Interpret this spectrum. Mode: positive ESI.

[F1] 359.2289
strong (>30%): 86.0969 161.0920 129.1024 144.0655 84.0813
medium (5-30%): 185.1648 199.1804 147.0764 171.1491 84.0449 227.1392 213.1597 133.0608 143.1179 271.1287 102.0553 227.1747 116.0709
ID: Ion C16H31N4O5+, likely [M+H]+ of C16H30N4O5; structure open. Likely class: Polypeptides. Confidence 0.94. Retention time: 1.9 min.
Peak assignments: 84.0449 C4H6NO+; 84.0813 C5H10N+; 86.0969 C5H12N+; 102.0553 C4H8NO2+; 116.0709 C5H10NO2+; 129.1024 C6H13N2O+; 133.0608 C4H9N2O3+; 143.1179 C7H15N2O+; 144.0655 C6H10NO3+; 147.0764 C5H11N2O3+; 161.0920 C6H13N2O3+; 171.1491 C9H19N2O+; 185.1648 C10H21N2O+; 199.1804 C11H23N2O+; 213.1597 C11H21N2O2+; 227.1392 C11H19N2O3+; 227.1747 C12H23N2O2+; 271.1287 C12H19N2O5+

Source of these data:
Source given for the study: environmental samples
Acquired on: Q Exactive
This injection: material: seawater dissolved organic matter; extract: PPL solid-phase extraction
Data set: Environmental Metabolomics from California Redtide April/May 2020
